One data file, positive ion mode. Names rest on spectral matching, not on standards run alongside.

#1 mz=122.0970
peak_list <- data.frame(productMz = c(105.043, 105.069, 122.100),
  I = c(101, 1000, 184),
  annotation = c(NA, "C8H9+", NA))
What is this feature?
The ion is C8H12N+. Likely class: Benzene and substituted derivatives. Elutes at 0.8 min.

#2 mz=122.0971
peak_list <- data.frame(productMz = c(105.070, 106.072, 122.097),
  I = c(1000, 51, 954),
  annotation = c("C8H9+", NA, "C8H12N+ precursor"))
Best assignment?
The ion is C8H12N+. Likely class: Benzene and substituted derivatives. Elutes at 0.9 min.

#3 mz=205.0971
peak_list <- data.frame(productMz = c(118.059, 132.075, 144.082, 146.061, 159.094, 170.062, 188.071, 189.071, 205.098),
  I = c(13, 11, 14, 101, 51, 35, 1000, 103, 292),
  annotation = c(NA, NA, "C10H10N+", "C9H8NO+", NA, "C11H8NO+", "C11H10NO2+", NA, "C11H13N2O2+ precursor"))
Annotation?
Putatively Tryptophan (C11H12N2O2, [M+H]+): NC(Cc1c[nH]c2ccccc12)C(=O)O Isomers are not excluded. Compound class: Indoles and derivatives. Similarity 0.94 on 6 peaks. Elutes at 1.1 min.

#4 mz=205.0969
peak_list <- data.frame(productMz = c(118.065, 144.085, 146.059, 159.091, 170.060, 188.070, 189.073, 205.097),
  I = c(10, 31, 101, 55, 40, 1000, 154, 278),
  annotation = c(NA, NA, "C9H8NO+", "C10H11N2+", NA, "C11H10NO2+", NA, "C11H13N2O2+ precursor"))
What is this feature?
The ion is C11H13N2O2+. Likely class: Indoles and derivatives. Elutes at 1.2 min.

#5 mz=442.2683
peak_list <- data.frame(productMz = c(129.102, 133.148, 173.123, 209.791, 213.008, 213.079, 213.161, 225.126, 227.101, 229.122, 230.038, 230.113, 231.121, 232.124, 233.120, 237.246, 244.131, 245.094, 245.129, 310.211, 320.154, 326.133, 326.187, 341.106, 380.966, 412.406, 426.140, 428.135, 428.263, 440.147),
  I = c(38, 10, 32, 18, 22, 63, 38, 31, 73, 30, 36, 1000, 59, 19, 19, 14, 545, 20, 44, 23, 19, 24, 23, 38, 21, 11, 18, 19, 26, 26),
  annotation = c(NA, NA, NA, NA, NA, NA, NA, NA, NA, NA, NA, "C9H16N3O4+", "C11H19O5+", NA, NA, NA, "C10H18N3O4+", NA, NA, NA, NA, NA, NA, NA, NA, NA, NA, NA, NA, NA))
Identity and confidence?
C20H36N5O6+; most likely C20H35N5O6 as [M+H]+. No structure assigned. Elutes at 1.5 min.
Ranked candidates for C20H35N5O6 [M+H]+: CCC(C)C(N)C(=O)NC(C(=O)N1CCCC1C(=O)NC(CC(N)=O)C(=O)O)C(C)C (in silico), p=0.08; CC(C)CC(N)C(=O)NC(C(=O)N1CCCC1C(=O)NC(CC(N)=O)C(=O)O)C(C)C (in silico), p=0.04; not listed, p=0.88

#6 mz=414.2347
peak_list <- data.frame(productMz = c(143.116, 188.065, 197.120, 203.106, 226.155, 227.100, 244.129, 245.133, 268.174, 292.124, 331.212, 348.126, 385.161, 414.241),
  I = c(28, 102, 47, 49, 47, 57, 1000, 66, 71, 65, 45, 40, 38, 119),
  annotation = c(NA, "C6H10N3O4+", NA, "C13H15O2+", "C11H20N3O2+", NA, "C10H18N3O4+", NA, NA, "C9H18N5O6+", NA, NA, NA, NA))
Annotation?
C18H32N5O6+; most likely C18H31N5O6 as [M+H]+. No structure assigned. Likely class: Polypeptides. Elutes at 1.7 min.
Ranked candidates for C18H31N5O6 [M+H]+: CCC(C)C(NC(=O)CN)C(=O)N1CCCC1C(=O)NC(CCC(N)=O)C(=O)O (in silico), p=0.15; CC(C)CC(NC(=O)CN)C(=O)N1CCCC1C(=O)NC(CCC(N)=O)C(=O)O (in silico), p=0.06; not listed, p=0.79

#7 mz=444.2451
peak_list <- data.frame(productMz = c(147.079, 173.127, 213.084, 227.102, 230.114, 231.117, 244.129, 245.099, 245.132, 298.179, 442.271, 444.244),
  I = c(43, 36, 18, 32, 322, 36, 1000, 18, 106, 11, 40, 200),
  annotation = c(NA, NA, NA, NA, "C9H16N3O4+", NA, "C10H18N3O4+", NA, NA, NA, NA, "C19H34N5O7+ precursor"))
Which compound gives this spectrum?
C19H34N5O7+; most likely C19H33N5O7 as [M+H]+. No structure assigned. Elutes at 1.8 min.
Ranked candidates for C19H33N5O7 [M+H]+: CCC(C)C(NC(=O)C(N)CO)C(=O)N1CCCC1C(=O)NC(CCC(N)=O)C(=O)O (in silico), p=0.09; CC(C)CC(NC(=O)C(N)CO)C(=O)N1CCCC1C(=O)NC(CCC(N)=O)C(=O)O (in silico), p=0.06; not listed, p=0.85

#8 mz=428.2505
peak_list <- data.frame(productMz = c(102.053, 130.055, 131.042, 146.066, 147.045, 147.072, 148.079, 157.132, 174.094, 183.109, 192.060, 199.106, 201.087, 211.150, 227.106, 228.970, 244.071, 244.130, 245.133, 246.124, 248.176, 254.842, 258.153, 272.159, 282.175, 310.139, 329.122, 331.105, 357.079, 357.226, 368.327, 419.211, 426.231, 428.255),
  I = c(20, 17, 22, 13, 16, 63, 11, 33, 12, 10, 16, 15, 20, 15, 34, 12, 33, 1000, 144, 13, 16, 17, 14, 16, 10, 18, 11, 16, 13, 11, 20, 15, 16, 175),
  annotation = c(NA, NA, NA, NA, NA, NA, NA, NA, NA, NA, NA, NA, NA, NA, NA, NA, NA, "C10H18N3O4+", NA, NA, NA, NA, NA, NA, NA, NA, NA, NA, NA, NA, NA, NA, NA, "C19H34N5O6+ precursor"))
What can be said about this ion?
C19H34N5O6+; most likely C19H33N5O6 as [M+H]+. No structure assigned. Likely class: Polypeptides. Elutes at 1.8 min.
Ranked candidates for C19H33N5O6 [M+H]+: CCC(C)C(NC(=O)C(C)N)C(=O)N1CCCC1C(=O)NC(CCC(N)=O)C(=O)O (in silico), p=0.14; CC(C)CC(NC(=O)C(C)N)C(=O)N1CCCC1C(=O)NC(CCC(N)=O)C(=O)O (in silico), p=0.09; not listed, p=0.77

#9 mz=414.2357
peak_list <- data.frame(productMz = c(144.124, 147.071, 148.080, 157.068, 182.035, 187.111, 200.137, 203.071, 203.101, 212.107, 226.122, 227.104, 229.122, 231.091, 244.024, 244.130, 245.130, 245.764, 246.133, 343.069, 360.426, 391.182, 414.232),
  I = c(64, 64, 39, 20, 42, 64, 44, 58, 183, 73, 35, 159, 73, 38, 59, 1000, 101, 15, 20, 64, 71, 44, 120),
  annotation = c("C5H14N5+", NA, NA, NA, NA, "C13H15O+", "C9H18N3O2+", "C12H11O3+", NA, "C14H14NO+", NA, NA, "C15H17O2+", NA, NA, NA, NA, NA, NA, NA, NA, NA, "C18H32N5O6+ precursor"))
Best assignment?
C18H32N5O6+; most likely C18H31N5O6 as [M+H]+. No structure assigned. Likely class: Polypeptides. Elutes at 1.8 min.
Ranked candidates for C18H31N5O6 [M+H]+: CC(N)C(=O)NC(C(=O)N1CCCC1C(=O)NC(CCC(N)=O)C(=O)O)C(C)C (in silico), p=0.06; CCC(C)C(NC(=O)CN)C(=O)N1CCCC1C(=O)NC(CCC(N)=O)C(=O)O (in silico), p=0.06; CC(C)CC(NC(=O)CN)C(=O)N1CCCC1C(=O)NC(CCC(N)=O)C(=O)O (in silico), p=0.04; not listed, p=0.84

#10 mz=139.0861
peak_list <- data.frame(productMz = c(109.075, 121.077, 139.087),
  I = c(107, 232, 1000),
  annotation = c("C6H9N2+", "C7H9N2+", "C7H11N2O+ precursor"))
Annotation?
C7H11N2O+; most likely C7H10N2O as [M+H]+. No structure assigned. Elutes at 2.0 min.

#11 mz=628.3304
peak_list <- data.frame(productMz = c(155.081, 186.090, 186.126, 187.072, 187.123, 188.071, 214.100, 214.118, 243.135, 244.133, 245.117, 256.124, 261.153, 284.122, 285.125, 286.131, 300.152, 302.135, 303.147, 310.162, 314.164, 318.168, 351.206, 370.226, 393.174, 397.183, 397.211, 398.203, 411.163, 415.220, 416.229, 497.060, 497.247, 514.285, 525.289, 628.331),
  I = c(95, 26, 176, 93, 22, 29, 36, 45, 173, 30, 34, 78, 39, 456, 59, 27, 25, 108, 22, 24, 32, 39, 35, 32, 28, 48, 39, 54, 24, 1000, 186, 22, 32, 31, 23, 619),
  annotation = c("C7H11N2O2+", NA, "C13H16N+", NA, NA, NA, NA, "C9H16N3O3+", NA, NA, NA, "C6H18N5O6+", NA, NA, NA, NA, NA, NA, NA, NA, NA, NA, NA, NA, NA, NA, NA, NA, NA, NA, NA, NA, NA, NA, NA, "C27H46N7O10+ precursor"))
Identity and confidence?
C27H46N7O10+; most likely C27H45N7O10 as [M+H]+. No structure assigned. Elutes at 2.5 min.
Ranked candidates for C27H45N7O10 [M+H]+: CCC(C)C(NC(=O)C(CCC(=O)O)NC(=O)CNC(=O)C1CCCN1C(=O)C(NC(=O)C(N)CC(N)=O)C(C)C)C(=O)O (in silico), p=0.08; CC(C)CC(NC(=O)C(CCC(=O)O)NC(=O)CNC(=O)C1CCCN1C(=O)C(NC(=O)C(N)CC(N)=O)C(C)C)C(=O)O (in silico), p=0.03; not listed, p=0.89

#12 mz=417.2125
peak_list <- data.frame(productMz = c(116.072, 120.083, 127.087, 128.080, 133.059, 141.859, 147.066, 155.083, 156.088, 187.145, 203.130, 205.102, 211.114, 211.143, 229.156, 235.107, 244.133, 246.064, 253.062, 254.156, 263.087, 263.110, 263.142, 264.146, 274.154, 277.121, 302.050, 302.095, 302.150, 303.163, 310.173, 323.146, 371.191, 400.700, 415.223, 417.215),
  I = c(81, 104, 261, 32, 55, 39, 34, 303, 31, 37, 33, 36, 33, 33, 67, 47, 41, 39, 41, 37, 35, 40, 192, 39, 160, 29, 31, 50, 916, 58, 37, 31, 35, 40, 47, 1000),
  annotation = c("C5H10NO2+", "C8H10N+", "C6H11N2O+", NA, "C4H9N2O3+", NA, NA, "C7H11N2O2+", NA, "C9H19N2O2+", NA, NA, NA, NA, NA, "C12H15N2O3+", "C15H18NO2+", NA, NA, "C17H20NO+", NA, "C12H15N4O3+", NA, NA, "C15H20N3O2+", NA, NA, NA, "C16H20N3O3+", NA, "C15H24N3O4+", NA, NA, NA, NA, "C21H29N4O5+ precursor"))
Identity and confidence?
C21H29N4O5+; most likely C21H28N4O5 as [M+H]+. No structure assigned. Likely class: Polypeptides. Elutes at 2.7 min.
Ranked candidates for C21H28N4O5 [M+H]+: NCC(=O)N1CCCC1C(=O)NC(Cc1ccccc1)C(=O)N1CCCC1C(=O)O (in silico), p=0.16; not listed, p=0.84

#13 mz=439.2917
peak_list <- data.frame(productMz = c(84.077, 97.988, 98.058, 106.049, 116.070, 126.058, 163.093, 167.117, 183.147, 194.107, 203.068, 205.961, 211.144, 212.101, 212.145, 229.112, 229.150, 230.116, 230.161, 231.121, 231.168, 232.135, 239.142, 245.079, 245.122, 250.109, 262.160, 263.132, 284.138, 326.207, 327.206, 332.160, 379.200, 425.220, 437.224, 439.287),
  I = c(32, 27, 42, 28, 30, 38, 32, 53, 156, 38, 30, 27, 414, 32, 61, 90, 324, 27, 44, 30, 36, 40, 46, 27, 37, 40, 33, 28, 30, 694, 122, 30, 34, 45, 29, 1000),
  annotation = c(NA, NA, NA, "C3H8NO3+", "C5H10NO2+", NA, NA, "C9H15N2O+", "C10H19N2O+", NA, NA, NA, "C11H19N2O2+", "C9H14N3O3+", NA, NA, NA, NA, NA, NA, "C11H23N2O3+", "C14H18NO2+", "C17H19O+", NA, "C9H17N4O4+", "C13H16NO4+", "C19H20N+", "C9H19N4O5+", NA, NA, NA, NA, NA, NA, NA, "C22H39N4O5+ precursor"))
Which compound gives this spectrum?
C22H39N4O5+; most likely C22H38N4O5 as [M+H]+. No structure assigned. Likely class: Polypeptides. Elutes at 2.9 min.
Ranked candidates for C22H38N4O5 [M+H]+: CC(C)CC(N)C(=O)N1CCCC1C(=O)N1CCCC1C(=O)NC(CC(C)C)C(=O)O, p=0.09; CCC(C)C(N)C(=O)N1CCCC1C(=O)N1CCCC1C(=O)NC(CC(C)C)C(=O)O (in silico), p=0.07; CCC(C)C(NC(=O)C1CCCN1C(=O)C1CCCN1C(=O)C(N)CC(C)C)C(=O)O (in silico), p=0.04; CCC(C)C(N)C(=O)N1CCCC1C(=O)N1CCCC1C(=O)NC(C(=O)O)C(C)CC (in silico), p=0.04; not listed, p=0.76

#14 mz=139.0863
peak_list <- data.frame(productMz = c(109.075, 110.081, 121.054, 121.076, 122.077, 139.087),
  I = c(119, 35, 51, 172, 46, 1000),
  annotation = c("C6H9N2+", NA, NA, "C7H9N2+", NA, "C7H11N2O+ precursor"))
Annotation?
C7H11N2O+; most likely C7H10N2O as [M+H]+. No structure assigned. Elutes at 2.9 min.
Ranked candidates for C7H10N2O [M+H]+: (2,5-dimethylpyrimidin-4-yl)methanol, Cc1ncc(C)c(CO)n1, p=0.22; 3-(2-methyl-1H-imidazol-5-yl)prop-2-en-1-ol, Cc1ncc(C=CCO)[nH]1, p=0.11; 2-(6-methylpyrazin-2-yl)ethanol, Cc1cncc(CCO)n1, p=0.05; not listed, p=0.62

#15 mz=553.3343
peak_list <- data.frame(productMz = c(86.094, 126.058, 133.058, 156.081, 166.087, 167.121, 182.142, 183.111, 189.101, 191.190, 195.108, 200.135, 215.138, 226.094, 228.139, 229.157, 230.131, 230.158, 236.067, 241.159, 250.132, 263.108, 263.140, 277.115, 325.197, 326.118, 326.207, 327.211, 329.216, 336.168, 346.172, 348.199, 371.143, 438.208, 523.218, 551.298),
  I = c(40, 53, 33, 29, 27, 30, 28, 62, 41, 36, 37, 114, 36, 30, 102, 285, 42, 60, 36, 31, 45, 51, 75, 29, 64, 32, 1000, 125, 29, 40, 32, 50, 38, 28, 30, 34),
  annotation = c(NA, NA, NA, NA, NA, NA, NA, NA, NA, NA, NA, NA, NA, NA, "C15H18NO+", NA, "C13H16N3O+", NA, NA, NA, NA, NA, NA, NA, NA, NA, NA, NA, NA, "C15H22N5O4+", NA, NA, NA, NA, NA, NA))
Best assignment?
C26H45N6O7+; most likely C26H44N6O7 as [M+H]+. No structure assigned. Likely class: Polypeptides. Elutes at 3.1 min.
Ranked candidates for C26H44N6O7 [M+H]+: CCC(C)C(NC(=O)C(N)CC(N)=O)C(=O)N1CCCC1C(=O)N1CCCC1C(=O)NC(CC(C)C)C(=O)O, p=0.30; CCC(C)C(NC(=O)C1CCCN1C(=O)C1CCCN1C(=O)C(NC(=O)C(N)CC(N)=O)C(C)CC)C(=O)O (in silico), p=0.08; not listed, p=0.62

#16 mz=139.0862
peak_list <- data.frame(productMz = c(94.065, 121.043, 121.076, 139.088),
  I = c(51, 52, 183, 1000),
  annotation = c("C6H8N+", NA, "C7H9N2+", "C7H11N2O+ precursor"))
Identity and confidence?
C7H11N2O+; most likely C7H10N2O as [M+H]+. No structure assigned. Elutes at 4.5 min.
Ranked candidates for C7H10N2O [M+H]+: (3-amino-5-methyl-4-pyridinyl)methanol, Cc1cncc(N)c1CO, p=0.10; (5-cyclopropyl-1H-imidazol-2-yl)methanol, OCc1ncc(C2CC2)[nH]1, p=0.04; not listed, p=0.86

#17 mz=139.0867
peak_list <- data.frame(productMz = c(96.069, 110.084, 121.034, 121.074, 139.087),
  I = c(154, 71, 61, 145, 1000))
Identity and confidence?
C7H11N2O+; most likely C7H10N2O as [M+H]+. No structure assigned. Elutes at 5.1 min.
Ranked candidates for C7H10N2O [M+H]+: 1-(5-amino-3H-pyrrol-2-yl)propan-2-one, CC(=O)CC1=NC(N)=CC1, p=0.10; 2-methyl-4,5,6,6a-tetrahydrocyclopenta[d]imidazol-5-ol, CC1=NC2CC(O)CC2=N1, p=0.03; not listed, p=0.87

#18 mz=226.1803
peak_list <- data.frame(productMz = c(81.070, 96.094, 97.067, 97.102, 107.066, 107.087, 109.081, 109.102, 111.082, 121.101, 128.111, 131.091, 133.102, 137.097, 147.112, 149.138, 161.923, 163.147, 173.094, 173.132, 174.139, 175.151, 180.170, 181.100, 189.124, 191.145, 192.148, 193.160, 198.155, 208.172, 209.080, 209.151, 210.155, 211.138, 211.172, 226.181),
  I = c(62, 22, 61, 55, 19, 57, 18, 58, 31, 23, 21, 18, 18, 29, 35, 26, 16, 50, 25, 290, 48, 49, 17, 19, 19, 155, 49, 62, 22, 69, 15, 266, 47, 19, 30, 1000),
  annotation = c("C6H9+", NA, NA, "C7H13+", NA, "C8H11+", NA, "C8H13+", "C7H11O+", "C9H13+", NA, NA, "C10H13+", "C9H13O+", NA, NA, NA, "C12H19+", NA, "C13H17+", NA, NA, NA, NA, NA, "C13H19O+", NA, NA, NA, NA, NA, "C13H21O2+", NA, NA, NA, "C13H24NO2+ precursor"))
Annotation?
Best ion formula, uncertain: C13H24NO2+. Elutes at 7.7 min.

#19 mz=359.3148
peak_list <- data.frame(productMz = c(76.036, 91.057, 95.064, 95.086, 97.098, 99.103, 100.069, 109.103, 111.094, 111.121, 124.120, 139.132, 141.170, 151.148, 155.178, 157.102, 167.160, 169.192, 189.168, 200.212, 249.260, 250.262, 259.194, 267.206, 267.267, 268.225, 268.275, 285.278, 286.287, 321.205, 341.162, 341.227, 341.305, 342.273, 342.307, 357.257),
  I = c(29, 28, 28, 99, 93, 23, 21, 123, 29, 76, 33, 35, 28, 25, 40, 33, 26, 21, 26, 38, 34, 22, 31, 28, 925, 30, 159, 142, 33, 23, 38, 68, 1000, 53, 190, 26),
  annotation = c(NA, NA, NA, "C7H11+", NA, NA, NA, NA, NA, NA, NA, NA, NA, NA, NA, NA, NA, NA, NA, NA, NA, NA, NA, NA, "C18H35O+", NA, NA, "C18H37O2+", NA, NA, NA, NA, "C21H41O3+", NA, NA, NA))
Identity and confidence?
The ion is C21H43O4+. Likely class: Glycerolipids. Elutes at 7.9 min.

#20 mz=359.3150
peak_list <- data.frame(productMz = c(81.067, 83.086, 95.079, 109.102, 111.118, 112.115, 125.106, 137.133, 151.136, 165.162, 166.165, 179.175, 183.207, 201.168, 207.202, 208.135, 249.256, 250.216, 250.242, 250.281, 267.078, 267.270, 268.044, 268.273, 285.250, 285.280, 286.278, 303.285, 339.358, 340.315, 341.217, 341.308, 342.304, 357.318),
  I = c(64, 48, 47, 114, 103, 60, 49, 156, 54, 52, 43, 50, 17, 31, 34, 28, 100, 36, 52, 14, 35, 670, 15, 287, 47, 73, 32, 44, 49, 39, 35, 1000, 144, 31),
  annotation = c(NA, "C6H11+", NA, "C8H13+", "C8H15+", NA, NA, "C10H17+", NA, "C12H21+", NA, NA, NA, NA, NA, NA, "C18H33+", NA, NA, NA, NA, "C18H35O+", NA, NA, NA, "C18H37O2+", NA, "C18H39O3+", NA, NA, NA, "C21H41O3+", NA, NA))
Best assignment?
The ion is C21H43O4+. Likely class: Glycerolipids. Elutes at 7.9 min.

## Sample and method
Instrument: maXis
Run type: blank
Data set: Staphylococcus healthy skin isolates
MassIVE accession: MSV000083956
